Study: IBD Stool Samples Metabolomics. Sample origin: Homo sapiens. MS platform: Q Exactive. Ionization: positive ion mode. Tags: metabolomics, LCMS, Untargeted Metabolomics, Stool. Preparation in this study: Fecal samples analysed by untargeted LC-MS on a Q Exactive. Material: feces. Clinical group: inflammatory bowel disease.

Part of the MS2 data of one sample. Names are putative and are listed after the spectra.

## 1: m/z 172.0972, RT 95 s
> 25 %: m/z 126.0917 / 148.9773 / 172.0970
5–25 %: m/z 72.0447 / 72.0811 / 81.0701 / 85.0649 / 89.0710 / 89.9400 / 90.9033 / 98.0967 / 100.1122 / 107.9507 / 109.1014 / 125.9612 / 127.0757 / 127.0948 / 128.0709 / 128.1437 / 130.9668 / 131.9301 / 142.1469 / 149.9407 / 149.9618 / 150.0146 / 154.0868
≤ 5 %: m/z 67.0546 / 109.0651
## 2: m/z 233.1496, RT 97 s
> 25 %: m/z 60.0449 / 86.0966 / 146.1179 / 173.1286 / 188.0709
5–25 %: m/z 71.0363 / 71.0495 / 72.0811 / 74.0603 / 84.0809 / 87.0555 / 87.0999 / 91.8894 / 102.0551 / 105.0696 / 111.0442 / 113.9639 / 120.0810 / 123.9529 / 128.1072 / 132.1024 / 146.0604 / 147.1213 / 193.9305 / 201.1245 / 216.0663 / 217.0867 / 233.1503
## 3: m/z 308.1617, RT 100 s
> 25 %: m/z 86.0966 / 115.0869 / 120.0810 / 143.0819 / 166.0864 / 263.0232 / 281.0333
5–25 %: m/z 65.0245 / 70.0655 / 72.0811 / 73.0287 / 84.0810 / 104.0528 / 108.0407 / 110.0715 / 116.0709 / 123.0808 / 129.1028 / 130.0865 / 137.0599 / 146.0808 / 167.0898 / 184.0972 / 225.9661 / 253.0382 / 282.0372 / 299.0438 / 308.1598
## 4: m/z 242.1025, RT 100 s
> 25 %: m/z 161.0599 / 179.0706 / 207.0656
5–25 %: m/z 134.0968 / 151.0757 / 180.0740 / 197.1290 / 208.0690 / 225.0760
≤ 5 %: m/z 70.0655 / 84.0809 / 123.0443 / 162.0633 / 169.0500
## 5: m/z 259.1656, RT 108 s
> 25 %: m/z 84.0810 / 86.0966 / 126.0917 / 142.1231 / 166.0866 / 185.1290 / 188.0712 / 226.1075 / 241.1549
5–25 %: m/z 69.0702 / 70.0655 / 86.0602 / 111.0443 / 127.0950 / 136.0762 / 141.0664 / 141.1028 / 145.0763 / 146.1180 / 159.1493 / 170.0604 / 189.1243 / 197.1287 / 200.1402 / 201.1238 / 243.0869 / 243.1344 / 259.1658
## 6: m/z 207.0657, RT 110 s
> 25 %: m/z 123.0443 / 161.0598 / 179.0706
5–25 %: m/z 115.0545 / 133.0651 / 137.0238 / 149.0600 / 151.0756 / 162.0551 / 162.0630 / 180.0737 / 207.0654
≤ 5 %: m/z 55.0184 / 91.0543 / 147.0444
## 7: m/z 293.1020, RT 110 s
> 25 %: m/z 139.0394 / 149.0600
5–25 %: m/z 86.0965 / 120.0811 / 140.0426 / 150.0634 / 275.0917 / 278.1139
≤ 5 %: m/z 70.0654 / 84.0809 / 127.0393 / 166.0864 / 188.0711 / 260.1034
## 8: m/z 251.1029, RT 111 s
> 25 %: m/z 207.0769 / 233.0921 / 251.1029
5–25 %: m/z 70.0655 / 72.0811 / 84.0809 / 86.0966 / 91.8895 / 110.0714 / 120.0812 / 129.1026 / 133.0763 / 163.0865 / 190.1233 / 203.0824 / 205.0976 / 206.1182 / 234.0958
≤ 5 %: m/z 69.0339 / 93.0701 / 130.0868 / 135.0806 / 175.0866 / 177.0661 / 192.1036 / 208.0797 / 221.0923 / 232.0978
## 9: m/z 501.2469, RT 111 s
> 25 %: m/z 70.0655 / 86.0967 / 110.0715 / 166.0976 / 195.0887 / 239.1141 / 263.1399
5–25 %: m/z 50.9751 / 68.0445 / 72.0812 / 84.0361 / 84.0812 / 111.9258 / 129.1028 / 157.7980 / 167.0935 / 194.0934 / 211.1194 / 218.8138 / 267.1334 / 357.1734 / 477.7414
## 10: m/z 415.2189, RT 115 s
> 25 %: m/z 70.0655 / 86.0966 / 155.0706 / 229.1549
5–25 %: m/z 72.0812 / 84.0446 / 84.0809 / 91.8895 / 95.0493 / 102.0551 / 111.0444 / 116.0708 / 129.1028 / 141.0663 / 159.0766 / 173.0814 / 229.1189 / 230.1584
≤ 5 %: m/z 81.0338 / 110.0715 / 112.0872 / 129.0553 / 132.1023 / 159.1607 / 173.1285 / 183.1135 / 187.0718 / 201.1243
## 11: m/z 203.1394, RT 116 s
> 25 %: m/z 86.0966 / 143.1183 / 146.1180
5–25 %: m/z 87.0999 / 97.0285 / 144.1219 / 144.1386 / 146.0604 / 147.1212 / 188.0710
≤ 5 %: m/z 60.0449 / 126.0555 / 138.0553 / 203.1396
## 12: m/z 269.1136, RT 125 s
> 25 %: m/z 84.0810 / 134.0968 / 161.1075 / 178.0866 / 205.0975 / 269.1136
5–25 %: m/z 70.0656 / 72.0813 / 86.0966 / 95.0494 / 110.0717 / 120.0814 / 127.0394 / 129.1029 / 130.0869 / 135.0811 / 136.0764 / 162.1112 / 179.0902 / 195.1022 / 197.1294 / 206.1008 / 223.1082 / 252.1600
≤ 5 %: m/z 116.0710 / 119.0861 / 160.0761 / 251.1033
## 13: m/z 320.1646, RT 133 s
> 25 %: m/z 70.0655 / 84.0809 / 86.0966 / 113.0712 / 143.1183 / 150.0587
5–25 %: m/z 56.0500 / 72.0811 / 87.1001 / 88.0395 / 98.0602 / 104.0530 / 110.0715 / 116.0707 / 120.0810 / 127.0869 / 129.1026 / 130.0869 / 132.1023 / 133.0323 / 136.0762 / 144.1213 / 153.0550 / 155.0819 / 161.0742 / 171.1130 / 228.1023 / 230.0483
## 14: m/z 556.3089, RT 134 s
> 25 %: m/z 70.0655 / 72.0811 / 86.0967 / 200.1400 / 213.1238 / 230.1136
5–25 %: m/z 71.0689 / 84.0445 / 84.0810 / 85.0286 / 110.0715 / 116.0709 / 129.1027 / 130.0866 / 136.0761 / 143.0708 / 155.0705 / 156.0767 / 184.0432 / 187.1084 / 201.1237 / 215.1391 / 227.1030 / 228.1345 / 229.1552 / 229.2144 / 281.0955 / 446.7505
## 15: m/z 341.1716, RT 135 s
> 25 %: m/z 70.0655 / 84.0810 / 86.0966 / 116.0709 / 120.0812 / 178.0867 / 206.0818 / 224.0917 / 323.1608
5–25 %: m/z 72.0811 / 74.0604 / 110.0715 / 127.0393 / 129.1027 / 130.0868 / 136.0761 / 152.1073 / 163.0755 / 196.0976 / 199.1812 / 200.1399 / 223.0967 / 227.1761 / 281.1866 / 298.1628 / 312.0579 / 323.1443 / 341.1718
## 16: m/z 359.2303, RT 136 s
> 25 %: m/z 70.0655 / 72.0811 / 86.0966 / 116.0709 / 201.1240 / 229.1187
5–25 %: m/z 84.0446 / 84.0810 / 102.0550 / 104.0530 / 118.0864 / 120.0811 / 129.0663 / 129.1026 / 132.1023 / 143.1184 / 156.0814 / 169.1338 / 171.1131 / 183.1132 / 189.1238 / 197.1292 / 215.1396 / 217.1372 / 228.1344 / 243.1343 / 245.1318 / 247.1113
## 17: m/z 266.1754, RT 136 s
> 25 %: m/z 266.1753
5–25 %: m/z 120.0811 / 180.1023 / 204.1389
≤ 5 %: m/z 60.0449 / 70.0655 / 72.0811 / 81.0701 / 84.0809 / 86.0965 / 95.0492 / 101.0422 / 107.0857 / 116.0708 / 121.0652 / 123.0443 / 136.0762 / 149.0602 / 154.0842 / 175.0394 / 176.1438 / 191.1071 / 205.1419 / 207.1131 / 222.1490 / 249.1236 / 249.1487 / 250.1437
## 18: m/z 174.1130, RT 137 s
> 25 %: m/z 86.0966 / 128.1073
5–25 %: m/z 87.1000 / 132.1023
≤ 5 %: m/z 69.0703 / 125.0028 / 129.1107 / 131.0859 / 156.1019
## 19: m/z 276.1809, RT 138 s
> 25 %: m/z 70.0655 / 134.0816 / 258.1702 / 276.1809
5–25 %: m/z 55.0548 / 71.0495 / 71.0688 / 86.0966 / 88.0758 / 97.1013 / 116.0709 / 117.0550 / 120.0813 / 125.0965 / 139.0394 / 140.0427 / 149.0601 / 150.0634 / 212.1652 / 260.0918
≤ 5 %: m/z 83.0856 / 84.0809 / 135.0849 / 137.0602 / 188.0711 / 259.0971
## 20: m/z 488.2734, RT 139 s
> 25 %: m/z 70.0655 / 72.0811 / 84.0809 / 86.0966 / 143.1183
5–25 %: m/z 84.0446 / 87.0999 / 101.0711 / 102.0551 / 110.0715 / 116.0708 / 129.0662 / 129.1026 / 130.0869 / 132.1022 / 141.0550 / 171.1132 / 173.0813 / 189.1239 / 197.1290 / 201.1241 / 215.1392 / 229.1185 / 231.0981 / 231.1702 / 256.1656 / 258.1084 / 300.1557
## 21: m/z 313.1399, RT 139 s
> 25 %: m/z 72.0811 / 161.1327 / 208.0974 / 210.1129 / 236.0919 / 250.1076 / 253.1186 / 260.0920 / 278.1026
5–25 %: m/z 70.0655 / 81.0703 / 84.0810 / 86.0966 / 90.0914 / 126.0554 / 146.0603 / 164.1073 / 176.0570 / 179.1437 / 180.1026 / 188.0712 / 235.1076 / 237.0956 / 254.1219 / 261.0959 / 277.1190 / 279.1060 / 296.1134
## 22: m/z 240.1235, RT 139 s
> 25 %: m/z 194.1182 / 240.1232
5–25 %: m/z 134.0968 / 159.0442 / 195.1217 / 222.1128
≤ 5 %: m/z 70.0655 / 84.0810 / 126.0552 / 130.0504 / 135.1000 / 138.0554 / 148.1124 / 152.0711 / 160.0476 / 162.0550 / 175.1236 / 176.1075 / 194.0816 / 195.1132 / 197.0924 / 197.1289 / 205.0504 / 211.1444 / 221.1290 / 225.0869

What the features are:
1 (172.0972): Ion formula C8H14NO3+; adduct and structure open. (p = 0.98).
Assigned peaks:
- 67.0546 = C5H7+
- 72.0447 = C3H6NO+
- 72.0811 = C4H10N+
- 81.0701 = C6H9+ (loss of C2H5NO3)
- 85.0649 = C5H9O+ (loss of C3H5NO2)
- 98.0967 = C6H12N+ (loss of C2H2O3)
- 100.1122 = C6H14N+ (loss of C2O3)
- 109.0651 = C7H9O+ (loss of CH5NO2)
- 126.0917 = C7H12NO+ (loss of CH2O2)
- 127.0757 = C7H11O2+ (loss of CH3NO)
- 128.0709 = C6H10NO2+ (loss of C2H4O)
- 154.0868 = C8H12NO2+ (loss of H2O)
- 172.0970 = precursor
2 (233.1496): Level 3: related to the [M+H]+ ion of Ser-Ile, CCC(C)C(NC(=O)C(N)CO)C(=O)O, with +CH2 (+14.0157 Da). 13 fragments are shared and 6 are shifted. Formula C10H20N2O4, [M+H]+. Suggests one more CH2 (methylated form or homolog). The formula is firmer than the structure.
Assigned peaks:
- 60.0449 = C2H6NO+
- 72.0811 = C4H10N+
- 74.0603 = C3H8NO+
- 84.0809 = C5H10N+
- 86.0966 = C5H12N+
- 87.0555 = C3H7N2O+
- 102.0551 = C4H8NO2+
- 105.0696 = C8H9+
- 128.1072 = C7H14NO+
- 132.1024 = C6H14NO2+
- 146.1179 = C7H16NO2+ (loss of C3H5NO2)
- 173.1286 = C8H17N2O2+ (loss of C2H4O2)
- 201.1245 = C9H17N2O3+ (loss of CH4O)
- 233.1503 = precursor
3 (308.1617): C15H22N3O4+; most likely C15H21N3O4 as [M+H]+. No structure assigned. (p = 0.95).
Assigned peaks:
- 70.0655 = C4H8N+
- 72.0811 = C4H10N+
- 73.0287 = C3H5O2+
- 84.0810 = C5H10N+
- 86.0966 = C5H12N+
- 110.0715 = C5H8N3+
- 115.0869 = C5H11N2O+
- 116.0709 = C5H10NO2+
- 120.0810 = C8H10N+
- 123.0808 = C8H11O+
- 129.1028 = C6H13N2O+
- 130.0865 = C6H12NO2+
- 137.0599 = C8H9O2+
- 143.0819 = C6H11N2O2+
- 146.0808 = C6H12NO3+
- 166.0864 = C9H12NO2+
- 184.0972 = C9H14NO3+
- 308.1598 = precursor
4 (242.1025): Ion formula C11H16NO5+; adduct and structure open. (p = 1.00).
Assigned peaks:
- 123.0443 = C7H7O2+
- 151.0757 = C9H11O2+ (loss of C2H5NO3)
- 161.0599 = C10H9O2+ (loss of CH7NO3)
- 179.0706 = C10H11O3+ (loss of CH5NO2)
- 207.0656 = C11H11O4+ (loss of H2O + NH3)
- 225.0760 = C11H13O5+ (loss of NH3)
5 (259.1656): C12H23N2O4+; most likely C12H22N2O4 as [M+H]+. No structure assigned. Class: Carboxylic acids and derivatives.
Assigned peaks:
- 69.0702 = C5H9+
- 70.0655 = C4H8N+
- 84.0810 = C5H10N+
- 86.0602 = C4H8NO+
- 86.0966 = C5H12N+
- 111.0443 = C6H7O2+
- 126.0917 = C7H12NO+
- 136.0762 = C8H10NO+
- 141.0664 = C6H9N2O2+
- 141.1028 = C7H13N2O+
- 142.1231 = C8H16NO+
- 145.0763 = C9H9N2+
- 146.1180 = C7H16NO2+
- 159.1493 = C8H19N2O+
- 166.0866 = C9H12NO2+ (loss of C3H11NO2)
- 185.1290 = C9H17N2O2+ (loss of C3H6O2)
- 189.1243 = C8H17N2O3+ (loss of C4H6O)
- 197.1287 = C10H17N2O2+ (loss of C2H6O2)
- 201.1238 = C9H17N2O3+ (loss of C3H6O)
- 241.1549 = C12H21N2O3+ (loss of H2O)
- 243.1344 = C11H19N2O4+ (loss of CH4)
- 259.1658 = precursor
6 (207.0657): Ion formula C11H11O4+; adduct and structure open.
Assigned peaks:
- 91.0543 = C7H7+
- 115.0545 = C9H7+ (loss of C2H4O4)
- 123.0443 = C7H7O2+ (loss of C4H4O2)
- 133.0651 = C9H9O+ (loss of C2H2O3)
- 137.0238 = C7H5O3+ (loss of C4H6O)
- 147.0444 = C9H7O2+ (loss of C2H4O2)
- 149.0600 = C9H9O2+ (loss of C2H2O2)
- 151.0756 = C9H11O2+ (loss of C2O2)
- 161.0598 = C10H9O2+ (loss of CH2O2)
- 179.0706 = C10H11O3+ (loss of CO)
- 207.0654 = precursor
7 (293.1020): C15H17O6+; most likely C15H16O6 as [M+H]+. No structure assigned. Class: Linear 1,3-diarylpropanoids.
Assigned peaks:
- 139.0394 = C7H7O3+
- 149.0600 = C9H9O2+
- 275.0917 = C15H15O5+ (loss of H2O)
Candidates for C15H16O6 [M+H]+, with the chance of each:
- Oc1cc(O)c(CC(O)Cc2ccc(O)c(O)c2)c(O)c1, p=0.05
- Oc1cc(O)cc(CC(O)Cc2c(O)cc(O)cc2O)c1, p=0.05
- 2-[3-(2,4,6-trihydroxyphenyl)propyl]benzene-1,3,5-triol, Oc1cc(O)c(CCCc2c(O)cc(O)cc2O)c(O)c1, p=0.05
- something else, p=0.85
8 (251.1029): Ion formula C12H15N2O4+; adduct and structure open. (p = 0.96).
Assigned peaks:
- 69.0339 = C4H5O+
- 70.0655 = C4H8N+
- 72.0811 = C4H10N+
- 84.0809 = C5H10N+
- 93.0701 = C7H9+
- 120.0812 = C8H10N+
- 130.0868 = C6H12NO2+
- 133.0763 = C8H9N2+
- 135.0806 = C9H11O+
- 163.0865 = C9H11N2O+ (loss of C3H4O3)
- 175.0866 = C10H11N2O+ (loss of C2H4O3)
- 177.0661 = C9H9N2O2+ (loss of C3H6O2)
- 203.0824 = C11H11N2O2+ (loss of CH4O2)
- 205.0976 = C11H13N2O2+ (loss of CH2O2)
- 207.0769 = C10H11N2O3+ (loss of C2H4O)
- 221.0923 = C11H13N2O3+ (loss of CH2O)
- 233.0921 = C12H13N2O3+ (loss of H2O)
- 251.1029 = precursor
9 (501.2469): C24H33N6O6+; most likely C24H32N6O6 as [M+H]+. No structure assigned. Class: Polypeptides. (p = 0.96).
Assigned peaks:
- 70.0655 = C4H8N+
- 72.0812 = C4H10N+
- 84.0812 = C5H10N+
- 86.0967 = C5H12N+
- 110.0715 = C5H8N3+
- 129.1028 = C6H13N2O+
- 166.0976 = C8H12N3O+
- 167.0935 = C7H11N4O+
- 194.0934 = C9H12N3O2+
- 195.0887 = C8H11N4O2+
- 211.1194 = C9H15N4O2+
- 239.1141 = C10H15N4O3+
- 263.1399 = C14H19N2O3+
Candidates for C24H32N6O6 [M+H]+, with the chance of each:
- CC(O)C(NC(=O)C(N)Cc1cnc[nH]1)C(=O)N1CCCC1C(=O)NC(Cc1ccccc1)C(=O)O (in silico), p=0.21
- something else, p=0.79
10 (415.2189): C18H31N4O7+; most likely C18H30N4O7 as [M+H]+. No structure assigned.
Assigned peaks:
- 70.0655 = C4H8N+
- 72.0812 = C4H10N+
- 81.0338 = C5H5O+
- 84.0446 = C4H6NO+
- 84.0809 = C5H10N+
- 86.0966 = C5H12N+
- 95.0493 = C6H7O+
- 102.0551 = C4H8NO2+
- 110.0715 = C5H8N3+
- 111.0444 = C6H7O2+
- 116.0708 = C5H10NO2+
- 129.0553 = C6H9O3+
- 129.1028 = C6H13N2O+
- 141.0663 = C6H9N2O2+
- 155.0706 = C8H11O3+
- 159.0766 = C6H11N2O3+
- 173.0814 = C8H13O4+
- 229.1189 = C10H17N2O4+
- 229.1549 = C11H21N2O3+
11 (203.1394): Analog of Gly-Leu (CC(C)CC(NC(=O)CN)C(=O)O); mass difference +14.0157, +CH2. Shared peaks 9, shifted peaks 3. So [M+H]+ of C9H18N2O3. Reads as one more CH2 (methylated form or homolog). Treat the relationship as a lead only.
Assigned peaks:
- 86.0966 = C5H12N+
- 143.1183 = C7H15N2O+ (loss of C2H4O2)
- 146.1180 = C7H16NO2+ (loss of C2H3NO)
- 203.1396 = precursor
12 (269.1136): C12H17N2O5+; most likely C12H16N2O5 as [M+H]+. No structure assigned. (p = 0.96).
Assigned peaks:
- 70.0656 = C4H8N+
- 72.0813 = C4H10N+
- 84.0810 = C5H10N+
- 86.0966 = C5H12N+
- 95.0494 = C6H7O+
- 116.0710 = C5H10NO2+
- 119.0861 = C9H11+
- 120.0814 = C8H10N+
- 127.0394 = C6H7O3+
- 129.1029 = C6H13N2O+
- 130.0869 = C6H12NO2+
- 134.0968 = C9H12N+
- 135.0811 = C9H11O+
- 136.0764 = C8H10NO+
- 160.0761 = C10H10NO+
- 161.1075 = C10H13N2+
- 178.0866 = C10H12NO2+ (loss of C2H5NO3)
- 195.1022 = C11H15O3+ (loss of CH2N2O2)
- 197.1294 = C10H17N2O2+ (loss of C2O3)
- 205.0975 = C11H13N2O2+ (loss of CH2O2 + H2O)
- 223.1082 = C11H15N2O3+ (loss of CH2O2)
- 251.1033 = C12H15N2O4+ (loss of H2O)
- 269.1136 = precursor
Candidates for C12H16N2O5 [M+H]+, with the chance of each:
- NC(CCCCn1c(C=O)ccc1C(=O)O)C(=O)O (in silico), p=0.18
- something else, p=0.82
13 (320.1646): C13H26N3O4S+; most likely C13H25N3O4S as [M+H]+. No structure assigned. Class: Carboxylic acids and derivatives. (p = 0.98).
Assigned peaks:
- 56.0500 = C3H6N+
- 70.0655 = C4H8N+
- 72.0811 = C4H10N+
- 84.0809 = C5H10N+
- 86.0966 = C5H12N+
- 88.0395 = C3H6NO2+
- 98.0602 = C5H8NO+
- 104.0530 = C4H10NS+
- 110.0715 = C5H8N3+
- 113.0712 = C5H9N2O+
- 116.0707 = C5H10NO2+
- 120.0810 = C8H10N+
- 127.0869 = C6H11N2O+
- 129.1026 = C6H13N2O+
- 130.0869 = C6H12NO2+
- 132.1023 = C6H14NO2+
- 133.0323 = C5H9O2S+
- 136.0762 = C8H10NO+
- 143.1183 = C7H15N2O+
- 150.0587 = C5H12NO2S+
- 153.0550 = C8H9O3+
- 155.0819 = C7H11N2O2+
- 161.0742 = C6H13N2OS+
- 171.1130 = C8H15N2O2+
- 228.1023 = C6H18N3O4S+ (loss of C7H8)
Candidates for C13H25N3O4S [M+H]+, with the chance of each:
- Gly-Leu-Met, CSCCC(NC(=O)C(CC(C)C)NC(=O)CN)C(=O)O, p=0.21
- Gly-Ile-Met, CCC(C)C(NC(=O)CN)C(=O)NC(CCSC)C(=O)O, p=0.04
- something else, p=0.75
14 (556.3089): C24H42N7O8+; most likely C24H41N7O8 as [M+H]+. No structure assigned.
Assigned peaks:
- 70.0655 = C4H8N+
- 72.0811 = C4H10N+
- 84.0445 = C4H6NO+
- 84.0810 = C5H10N+
- 85.0286 = C4H5O2+
- 86.0967 = C5H12N+
- 110.0715 = C5H8N3+
- 116.0709 = C5H10NO2+
- 129.1027 = C6H13N2O+
- 130.0866 = C6H12NO2+
- 136.0761 = C8H10NO+
- 143.0708 = C7H11O3+
- 155.0705 = C8H11O3+
- 156.0767 = C6H10N3O2+
- 187.1084 = C8H15N2O3+
- 200.1400 = C9H18N3O2+
- 201.1237 = C9H17N2O3+
- 213.1238 = C10H17N2O3+
- 215.1391 = C10H19N2O3+
- 227.1030 = C10H15N2O4+
- 228.1345 = C10H18N3O3+
- 229.1552 = C11H21N2O3+
- 229.2144 = C10H25N6+
- 230.1136 = C9H16N3O4+
15 (341.1716): C16H25N2O6+; most likely C16H24N2O6 as [M+H]+. No structure assigned. Class: Carboxylic acids and derivatives. (p = 0.90).
Assigned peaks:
- 70.0655 = C4H8N+
- 72.0811 = C4H10N+
- 74.0604 = C3H8NO+
- 84.0810 = C5H10N+
- 86.0966 = C5H12N+
- 116.0709 = C5H10NO2+
- 120.0812 = C8H10N+
- 127.0393 = C6H7O3+
- 129.1027 = C6H13N2O+
- 130.0868 = C6H12NO2+
- 136.0761 = C8H10NO+
- 152.1073 = C9H14NO+
- 163.0755 = C10H11O2+
- 178.0867 = C10H12NO2+
- 196.0976 = C10H14NO3+
- 206.0818 = C11H12NO3+
- 223.0967 = C12H15O4+
- 224.0917 = C11H14NO4+
- 227.1761 = C12H23N2O2+
- 323.1608 = C16H23N2O5+ (loss of H2O)
- 341.1718 = precursor
Candidates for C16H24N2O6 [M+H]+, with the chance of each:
- Miridesap, O=C(O)C1CCCN1C(=O)CCCCC(=O)N1CCCC1C(=O)O, p=0.23
- CC(C(=O)N1CCCC1C(=O)O)C(C)C(=O)N1CCCC1C(=O)O, p=0.05
- something else, p=0.72
16 (359.2303): C16H31N4O5+; most likely C16H30N4O5 as [M+H]+. No structure assigned.
Assigned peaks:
- 70.0655 = C4H8N+
- 72.0811 = C4H10N+
- 84.0446 = C4H6NO+
- 84.0810 = C5H10N+
- 86.0966 = C5H12N+
- 102.0550 = C4H8NO2+
- 116.0709 = C5H10NO2+
- 118.0864 = C5H12NO2+
- 120.0811 = C8H10N+
- 129.0663 = C5H9N2O2+
- 129.1026 = C6H13N2O+
- 132.1023 = C6H14NO2+
- 143.1184 = C7H15N2O+
- 156.0814 = C11H10N+
- 169.1338 = C9H17N2O+
- 171.1131 = C8H15N2O2+
- 183.1132 = C9H15N2O2+
- 189.1238 = C8H17N2O3+
- 197.1292 = C10H17N2O2+
- 201.1240 = C9H17N2O3+
- 215.1396 = C10H19N2O3+
- 228.1344 = C10H18N3O3+
- 229.1187 = C10H17N2O4+
- 243.1343 = C11H19N2O4+
17 (266.1754): Ion formula C15H24NO3+; adduct and structure open.
Assigned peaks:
- 60.0449 = C2H6NO+
- 70.0655 = C4H8N+
- 72.0811 = C4H10N+
- 81.0701 = C6H9+
- 84.0809 = C5H10N+
- 86.0965 = C5H12N+
- 95.0492 = C6H7O+
- 107.0857 = C8H11+
- 116.0708 = C5H10NO2+
- 120.0811 = C8H10N+
- 121.0652 = C8H9O+
- 123.0443 = C7H7O2+
- 136.0762 = C8H10NO+
- 149.0602 = C9H9O2+
- 176.1438 = C12H18N+ (loss of C3H6O3)
- 180.1023 = C10H14NO2+ (loss of C5H10O)
- 191.1071 = C12H15O2+ (loss of C3H9NO)
- 204.1389 = C13H18NO+ (loss of C2H6O2)
- 222.1490 = C13H20NO2+ (loss of C2H4O)
- 249.1487 = C15H21O3+ (loss of NH3)
- 250.1437 = C14H20NO3+ (loss of CH4)
- 266.1753 = precursor
18 (174.1130): Neutral formula C8H15NO3 ([M+H]+); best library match N-acetyl-l-leucine, SMILES CC(C)CC(NC(C)=O)C(=O)O. Could also be N-Acetyl-D-allo-isoleucine (CCC(C)C(N=C(C)O)C(=O)O).
Assigned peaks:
- 86.0966 = C5H12N+ (loss of C3H4O3)
- 128.1073 = C7H14NO+ (loss of CH2O2)
- 132.1023 = C6H14NO2+ (loss of C2H2O)
- 156.1019 = C8H14NO2+ (loss of H2O)
19 (276.1809): C13H26NO5+; most likely C13H25NO5 as [M+H]+. No structure assigned.
Assigned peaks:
- 55.0548 = C4H7+
- 70.0655 = C4H8N+
- 71.0495 = C4H7O+
- 84.0809 = C5H10N+
- 86.0966 = C5H12N+
- 88.0758 = C4H10NO+
- 97.1013 = C7H13+
- 116.0709 = C5H10NO2+
- 117.0550 = C5H9O3+
- 120.0813 = C8H10N+
- 125.0965 = C8H13O+
- 134.0816 = C5H12NO3+
- 139.0394 = C7H7O3+
- 149.0601 = C9H9O2+
- 212.1652 = C12H22NO2+ (loss of CH2O2 + H2O)
- 258.1702 = C13H24NO4+ (loss of H2O)
- 276.1809 = precursor
20 (488.2734): C21H38N5O8+; most likely C21H37N5O8 as [M+H]+. No structure assigned.
Assigned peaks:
- 70.0655 = C4H8N+
- 72.0811 = C4H10N+
- 84.0446 = C4H6NO+
- 84.0809 = C5H10N+
- 86.0966 = C5H12N+
- 101.0711 = C4H9N2O+
- 102.0551 = C4H8NO2+
- 110.0715 = C5H8N3+
- 116.0708 = C5H10NO2+
- 129.0662 = C5H9N2O2+
- 129.1026 = C6H13N2O+
- 130.0869 = C6H12NO2+
- 132.1022 = C6H14NO2+
- 141.0550 = C7H9O3+
- 143.1183 = C7H15N2O+
- 171.1132 = C8H15N2O2+
- 173.0813 = C8H13O4+
- 189.1239 = C8H17N2O3+
- 197.1290 = C10H17N2O2+
- 201.1241 = C9H17N2O3+
- 215.1392 = C10H19N2O3+
- 229.1185 = C10H17N2O4+
- 231.0981 = C9H15N2O5+
- 231.1702 = C11H23N2O3+
- 256.1656 = C12H22N3O3+
- 258.1084 = C10H16N3O5+
- 300.1557 = C13H22N3O5+
21 (313.1399): Best ion formula, uncertain: C14H21N2O6+. (p = 0.76).
Assigned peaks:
- 70.0655 = C4H8N+
- 72.0811 = C4H10N+
- 81.0703 = C6H9+
- 84.0810 = C5H10N+
- 86.0966 = C5H12N+
- 90.0914 = C4H12NO+
- 126.0554 = C6H8NO2+
- 146.0603 = C9H8NO+
- 161.1327 = C12H17+
- 164.1073 = C10H14NO+
- 179.1437 = C12H19O+
- 180.1026 = C10H14NO2+
- 188.0712 = C11H10NO2+
- 208.0974 = C11H14NO3+
- 210.1129 = C11H16NO3+
- 235.1076 = C12H15N2O3+ (loss of C2H6O3)
- 236.0919 = C12H14NO4+ (loss of C2H7NO2)
- 250.1076 = C13H16NO4+ (loss of CH5NO2)
- 253.1186 = C12H17N2O4+ (loss of C2H4O2)
- 260.0920 = C14H14NO4+ (loss of 2 H2O + NH3)
- 277.1190 = C14H17N2O4+ (loss of 2 H2O)
- 278.1026 = C14H16NO5+ (loss of H2O + NH3)
- 296.1134 = C14H18NO6+ (loss of NH3)
22 (240.1235): C12H18NO4+; most likely C12H17NO4 as [M+H]+. No structure assigned. Class: Carboxylic acids and derivatives.
Assigned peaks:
- 84.0810 = C5H10N+
- 126.0552 = C6H8NO2+
- 134.0968 = C9H12N+
- 148.1124 = C10H14N+ (loss of C2H4O4)
- 152.0711 = C8H10NO2+ (loss of C4H8O2)
- 159.0442 = C10H7O2+ (loss of C2H11NO2)
- 162.0550 = C9H8NO2+ (loss of C3H10O2)
- 194.0816 = C10H12NO3+ (loss of C2H6O)
- 194.1182 = C11H16NO2+ (loss of CH2O2)
- 222.1128 = C12H16NO3+ (loss of H2O)
- 240.1232 = precursor
